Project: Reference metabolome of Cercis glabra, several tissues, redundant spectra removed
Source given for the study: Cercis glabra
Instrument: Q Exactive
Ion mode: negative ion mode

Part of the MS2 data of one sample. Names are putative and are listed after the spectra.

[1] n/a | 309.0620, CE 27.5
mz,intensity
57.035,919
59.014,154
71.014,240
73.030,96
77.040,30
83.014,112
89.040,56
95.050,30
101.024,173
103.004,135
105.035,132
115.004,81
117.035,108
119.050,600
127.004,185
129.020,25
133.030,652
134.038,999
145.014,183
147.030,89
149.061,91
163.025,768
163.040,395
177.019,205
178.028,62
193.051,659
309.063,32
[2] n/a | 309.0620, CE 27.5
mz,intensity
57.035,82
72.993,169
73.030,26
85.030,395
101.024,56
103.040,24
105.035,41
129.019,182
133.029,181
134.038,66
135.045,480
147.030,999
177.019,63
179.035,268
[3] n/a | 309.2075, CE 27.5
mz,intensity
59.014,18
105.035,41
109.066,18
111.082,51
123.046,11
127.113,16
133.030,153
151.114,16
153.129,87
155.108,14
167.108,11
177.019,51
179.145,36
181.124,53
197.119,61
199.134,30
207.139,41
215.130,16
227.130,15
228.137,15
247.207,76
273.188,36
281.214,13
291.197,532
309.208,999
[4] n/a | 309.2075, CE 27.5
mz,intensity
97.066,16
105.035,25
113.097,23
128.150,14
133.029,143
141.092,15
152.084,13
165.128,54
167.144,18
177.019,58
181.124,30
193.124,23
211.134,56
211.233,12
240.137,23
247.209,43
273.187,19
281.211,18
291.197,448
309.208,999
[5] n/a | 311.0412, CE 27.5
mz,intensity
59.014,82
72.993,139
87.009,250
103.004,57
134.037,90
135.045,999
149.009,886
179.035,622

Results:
1 (309.0620): Ion C14H13O8-, likely [M-H]- of C14H14O8; structure open. Likely class: Cinnamic acids and derivatives.
Peak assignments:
- 57.035 = C3H5O-
- 59.014 = C2H3O2-
- 71.014 = C3H3O2-
- 73.030 = C3H5O2-
- 83.014 = C4H3O2-
- 89.040 = C7H5-
- 101.024 = C4H5O3-
- 103.004 = C3H3O4-
- 105.035 = C7H5O-
- 115.004 = C4H3O4-
- 117.035 = C8H5O-
- 119.050 = C8H7O-
- 127.004 = C5H3O4-
- 133.030 = C8H5O2-
- 134.038 = C8H6O2-•
- 145.014 = C5H5O5-
- 147.030 = C5H7O5-
- 149.061 = C9H9O2-
- 163.025 = C5H7O6-
- 163.040 = C9H7O3-
- 177.019 = C9H5O4-
- 193.051 = C10H9O4-
- 309.063 = C14H13O8- precursor
Chance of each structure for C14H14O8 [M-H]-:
- Mono-trans-p-coumaroylmesotartaric acid, O=C(O)CC(O)C(OC(=O)C=Cc1ccc(O)cc1)C(=O)O 8%
- feruloyl malate, COc1cc(C=CC(=O)OC(CC(=O)O)C(=O)O)ccc1O 5%
- O=C(O)CC(O)(COC(=O)C=Cc1ccc(O)cc1)C(=O)O 3%
- something else 84%
2 (309.0620): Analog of caftaric acid (O=C(C=Cc1ccc(O)c(O)c1)OC(C(=O)O)C(O)C(=O)O); mass difference -1.9793, +CH2 -O. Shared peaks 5, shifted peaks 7. So [M-H]- of C14H14O8. The link is tentative.
Peak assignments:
- 57.035 = C3H5O-
- 72.993 = C2HO3-
- 73.030 = C3H5O2-
- 85.030 = C4H5O2-
- 101.024 = C4H5O3-
- 103.040 = C4H7O3-
- 129.019 = C5H5O4-
- 133.029 = C8H5O2-
- 135.045 = C8H7O2-
- 147.030 = C5H7O5-
- 177.019 = C9H5O4-
- 179.035 = C9H7O4-
3 (309.2075): The ion is C18H29O4-. Likely class: Fatty Acyls.
Peak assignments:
- 105.035 = C7H5O-
- 111.082 = C7H11O-
- 133.030 = C8H5O2-
- 153.129 = C10H17O-
- 179.145 = C12H19O-
- 181.124 = C11H17O2-
- 197.119 = C11H17O3-
- 199.134 = C11H19O3-
- 207.139 = C13H19O2-
- 247.207 = C17H27O- (loss of CH2O3)
- 291.197 = C18H27O3- (loss of H2O)
- 309.208 = C18H29O4- precursor
4 (309.2075): The ion is C18H29O4-. Likely class: Fatty Acyls.
Peak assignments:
- 105.035 = C7H5O-
- 113.097 = C7H13O-
- 133.029 = C8H5O2-
- 165.128 = C11H17O-
- 167.144 = C11H19O-
- 181.124 = C11H17O2-
- 193.124 = C12H17O2-
- 211.134 = C12H19O3- (loss of C6H10O)
- 273.187 = C18H25O2- (loss of 2 H2O)
- 291.197 = C18H27O3- (loss of H2O)
- 309.208 = C18H29O4- precursor
5 (311.0412): caftaric acid, C13H12O9, [M-H]-, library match (level 2). SMILES Oc1cc(C=CC(=O)OC(C(=O)O)C(O)C(=O)O)ccc1O No standard was run, so an isomer is possible. (Cinnamic acids and derivatives).
Peak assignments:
- 59.014 = C2H3O2- acetate or sugar cross-ring ion
- 72.993 = C2HO3-
- 87.009 = C3H3O3-
- 103.004 = C3H3O4-
- 135.045 = C8H7O2- (piece *C=Cc1ccc(O)c(O)c1)
- 149.009 = C4H5O6- (piece *OC(C(=O)O)C(O)C(=O)O)
- 179.035 = C9H7O4- caffeate
